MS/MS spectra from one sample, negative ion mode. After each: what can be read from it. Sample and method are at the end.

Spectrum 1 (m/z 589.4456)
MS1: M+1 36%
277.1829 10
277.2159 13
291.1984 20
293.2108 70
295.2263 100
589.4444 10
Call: The ion is C36H61O6-. Another ion of the same compound would help confirm this. Observed at 1.9 min. Energy setting: 35.
Fragment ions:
- 277.2159 C18H29O2-
- 293.2108 C18H29O3-
- 295.2263 C18H31O3-
- 589.4444 C36H61O6- (precursor)

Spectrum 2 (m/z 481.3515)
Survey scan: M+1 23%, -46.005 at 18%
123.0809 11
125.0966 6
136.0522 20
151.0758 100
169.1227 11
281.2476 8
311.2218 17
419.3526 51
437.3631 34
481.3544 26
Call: The ion is C28H49O6-. Observed at 2.1 min. Energy setting: 35.
Fragment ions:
- 123.0809 C8H11O-
- 125.0966 C8H13O-
- 151.0758 C9H11O2-
- 169.1227 C10H17O2-
- 281.2476 C18H33O2-
- 311.2218 C18H31O4-
- 419.3526 C27H47O3- loss of CH2O3
- 437.3631 C27H49O4- loss of CO2
- 481.3544 C28H49O6- (precursor)

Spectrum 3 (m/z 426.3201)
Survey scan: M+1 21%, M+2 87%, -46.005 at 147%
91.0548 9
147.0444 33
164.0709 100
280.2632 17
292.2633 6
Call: The ion is C24H44NO5-. Another ion of the same compound would help confirm this. Observed at 2.2 min. Energy setting: 35.
Fragment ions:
- 91.0548 C7H7-
- 147.0444 C9H7O2-
- 164.0709 C9H10NO2-
- 280.2632 C18H34NO-
- 292.2633 C19H34NO-

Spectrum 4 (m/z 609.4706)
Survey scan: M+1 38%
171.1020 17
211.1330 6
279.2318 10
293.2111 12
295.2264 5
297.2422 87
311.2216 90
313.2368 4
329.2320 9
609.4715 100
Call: The ion is C36H65O7-. Observed at 2.3 min. Energy setting: 35.
Fragment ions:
- 171.1020 C9H15O3-
- 211.1330 C12H19O3-
- 279.2318 C18H31O2-
- 293.2111 C18H29O3-
- 295.2264 C18H31O3-
- 297.2422 C18H33O3-
- 311.2216 C18H31O4-
- 313.2368 C18H33O4-
- 329.2320 C18H33O5-
- 609.4715 C36H65O7- (precursor)

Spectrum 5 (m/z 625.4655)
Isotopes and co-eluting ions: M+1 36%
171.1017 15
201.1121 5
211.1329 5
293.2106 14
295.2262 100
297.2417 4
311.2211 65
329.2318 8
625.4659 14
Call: Ion C36H65O8-, likely [M-H]- of C36H66O8; structure open. Observed at 2.3 min. Energy setting: 35.
Fragment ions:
- 171.1017 C9H15O3-
- 201.1121 C10H17O4-
- 211.1329 C12H19O3-
- 293.2106 C18H29O3-
- 295.2262 C18H31O3-
- 297.2417 C18H33O3-
- 311.2211 C18H31O4-
- 329.2318 C18H33O5-
- 625.4659 C36H65O8- (precursor)

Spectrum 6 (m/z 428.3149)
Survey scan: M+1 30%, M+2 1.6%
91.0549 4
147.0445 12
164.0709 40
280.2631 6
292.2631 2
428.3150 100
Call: The ion is C27H42NO3-. Class: Carboxylic acids and derivatives. Observed at 2.3 min. Energy setting: 35.
Fragment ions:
- 91.0549 C7H7-
- 147.0445 C9H7O2-
- 164.0709 C9H10NO2-
- 280.2631 C18H34NO-
- 292.2631 C19H34NO-
- 428.3150 C27H42NO3- (precursor)

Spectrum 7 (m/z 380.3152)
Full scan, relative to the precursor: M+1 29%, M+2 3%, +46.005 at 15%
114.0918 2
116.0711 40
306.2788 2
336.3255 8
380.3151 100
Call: The ion is C23H42NO3-. Class: Carboxylic acids and derivatives. Observed at 2.3 min. Energy setting: 35.
Fragment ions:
- 114.0918 C6H12NO-
- 116.0711 C5H10NO2-
- 306.2788 C20H36NO- loss of C3H6O2
- 336.3255 C22H42NO- loss of CO2
- 380.3151 C23H42NO3- (precursor)

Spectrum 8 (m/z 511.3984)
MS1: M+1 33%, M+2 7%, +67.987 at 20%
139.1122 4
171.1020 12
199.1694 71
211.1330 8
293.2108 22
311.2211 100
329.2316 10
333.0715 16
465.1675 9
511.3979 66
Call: The ion is C30H55O6-. Class: Fatty Acyls. Observed at 2.4 min. Energy setting: 35.
Fragment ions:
- 139.1122 C9H15O-
- 171.1020 C9H15O3-
- 199.1694 C12H23O2-
- 211.1330 C12H19O3-
- 293.2108 C18H29O3-
- 311.2211 C18H31O4-
- 329.2316 C18H33O5-
- 511.3979 C30H55O6- (precursor)

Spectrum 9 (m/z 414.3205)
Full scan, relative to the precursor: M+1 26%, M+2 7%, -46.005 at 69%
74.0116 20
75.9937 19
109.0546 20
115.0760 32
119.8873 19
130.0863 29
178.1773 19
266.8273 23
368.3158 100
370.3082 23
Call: The ion is C23H44NO5-. Another ion of the same compound would help confirm this. Observed at 2.4 min. Energy setting: 35.
Fragment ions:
- 115.0760 C6H11O2-
- 130.0863 C6H12NO2-
- 368.3158 C22H42NO3- loss of CH2O2

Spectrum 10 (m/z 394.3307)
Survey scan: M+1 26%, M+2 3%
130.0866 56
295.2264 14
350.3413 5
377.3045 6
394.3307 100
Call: The ion is C24H44NO3-. Class: Carboxylic acids and derivatives. Observed at 2.4 min. Energy setting: 35.
Fragment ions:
- 130.0866 C6H12NO2-
- 295.2264 C18H31O3- loss of C6H13N
- 350.3413 C23H44NO- loss of CO2
- 377.3045 C24H41O3- loss of NH3
- 394.3307 C24H44NO3- (precursor)

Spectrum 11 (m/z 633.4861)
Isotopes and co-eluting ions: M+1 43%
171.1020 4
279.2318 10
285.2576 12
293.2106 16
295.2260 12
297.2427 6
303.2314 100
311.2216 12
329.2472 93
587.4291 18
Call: The ion is C42H65O4-. Observed at 2.5 min. Energy setting: 35.
Fragment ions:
- 171.1020 C9H15O3-
- 279.2318 C18H31O2-
- 285.2576 C21H33-
- 293.2106 C18H29O3-
- 295.2260 C18H31O3-
- 297.2427 C18H33O3-
- 303.2314 C20H31O2-
- 311.2216 C18H31O4-
- 329.2472 C22H33O2-

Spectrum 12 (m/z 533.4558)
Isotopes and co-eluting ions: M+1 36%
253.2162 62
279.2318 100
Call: The ion is C34H61O4-. Class: Fatty Acyls. Observed at 2.5 min. Energy setting: 35.
Fragment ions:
- 253.2162 C16H29O2-
- 279.2318 C18H31O2-

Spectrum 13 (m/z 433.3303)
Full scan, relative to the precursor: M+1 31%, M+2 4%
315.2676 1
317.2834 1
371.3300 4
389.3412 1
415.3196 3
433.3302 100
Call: Ion C27H45O4-, likely [M-H]- of C27H46O4; structure open. Observed at 2.6 min. Energy setting: 35.
Fragment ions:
- 315.2676 C22H35O-
- 317.2834 C22H37O-
- 371.3300 C26H43O- loss of CH2O3
- 389.3412 C26H45O2- loss of CO2
- 415.3196 C27H43O3- loss of H2O
- 433.3302 C27H45O4- (precursor)

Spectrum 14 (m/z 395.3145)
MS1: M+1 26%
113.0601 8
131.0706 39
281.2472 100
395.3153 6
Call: Ion C24H43O4-, likely [M-H]- of C24H44O4; structure open. Class: Fatty Acyls. Observed at 2.7 min. Energy setting: 35.
Fragment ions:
- 113.0601 C6H9O2-
- 131.0706 C6H11O3-
- 281.2472 C18H33O2-
- 395.3153 C24H43O4- (precursor)

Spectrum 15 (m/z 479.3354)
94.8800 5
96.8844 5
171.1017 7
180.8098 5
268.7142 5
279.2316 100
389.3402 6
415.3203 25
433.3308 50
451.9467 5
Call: The ion is C28H47O6-. Observed at 2.7 min. Energy setting: 35.
Fragment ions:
- 171.1017 C9H15O3-
- 279.2316 C18H31O2-
- 389.3402 C26H45O2- loss of C2H2O4
- 415.3203 C27H43O3- loss of CH2O2 + H2O
- 433.3308 C27H45O4- loss of CH2O2

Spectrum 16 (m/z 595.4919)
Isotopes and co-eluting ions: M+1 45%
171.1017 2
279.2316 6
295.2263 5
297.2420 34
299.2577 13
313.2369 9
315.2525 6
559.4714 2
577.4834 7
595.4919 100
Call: The ion is C36H67O6-. Class: Fatty Acyls. Observed at 2.7 min. Energy setting: 35.
Fragment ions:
- 171.1017 C9H15O3-
- 279.2316 C18H31O2-
- 295.2263 C18H31O3-
- 297.2420 C18H33O3-
- 299.2577 C18H35O3-
- 313.2369 C18H33O4-
- 315.2525 C18H35O4-
- 559.4714 C36H63O4- loss of 2 H2O
- 577.4834 C36H65O5- loss of H2O
- 595.4919 C36H67O6- (precursor)

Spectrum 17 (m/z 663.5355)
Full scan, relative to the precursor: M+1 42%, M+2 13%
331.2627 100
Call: The ion is C44H71O4-. Class: Fatty Acyls. Observed at 2.8 min. Energy setting: 35.
Fragment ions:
- 331.2627 C22H35O2-

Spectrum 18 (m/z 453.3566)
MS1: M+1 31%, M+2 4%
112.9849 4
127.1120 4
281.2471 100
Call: The ion is C27H49O5-. Observed at 2.8 min. Energy setting: 35.
Fragment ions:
- 127.1120 C8H15O-
- 281.2471 C18H33O2-

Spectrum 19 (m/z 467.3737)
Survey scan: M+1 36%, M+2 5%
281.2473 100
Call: Ion C28H51O5-, likely [M-H]- of C28H52O5; structure open. Observed at 2.9 min. Energy setting: 35.
Fragment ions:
- 281.2473 C18H33O2-
Candidates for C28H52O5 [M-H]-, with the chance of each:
- 5% CCCCCCCCC=CCCCCCCCC(=O)OC(CCCCCCCO)CC(=O)O (in silico)
- 3% CCCCCCCCC=CCCCCCCCC(=O)OC(CCCCCC(C)O)CC(=O)O (in silico)
- 92% something else

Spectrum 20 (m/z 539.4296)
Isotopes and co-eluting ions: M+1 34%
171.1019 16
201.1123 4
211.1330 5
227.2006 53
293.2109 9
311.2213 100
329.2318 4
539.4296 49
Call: The ion is C32H59O6-. Class: Fatty Acyls. Observed at 3.0 min. Energy setting: 35.
Fragment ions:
- 171.1019 C9H15O3-
- 201.1123 C10H17O4-
- 211.1330 C12H19O3-
- 227.2006 C14H27O2-
- 293.2109 C18H29O3-
- 311.2213 C18H31O4-
- 329.2318 C18H33O5-
- 539.4296 C32H59O6- (precursor)

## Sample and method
Source: Homo sapiens
Instrument: Obitrap ID-X Tribrid
Material: tibial bone
Method: HILIC, negative ESI, metabolomics
Clinical group: deceased body donor
Time: 872 days post-mortem
Decomposition stage: Skeletonised
Data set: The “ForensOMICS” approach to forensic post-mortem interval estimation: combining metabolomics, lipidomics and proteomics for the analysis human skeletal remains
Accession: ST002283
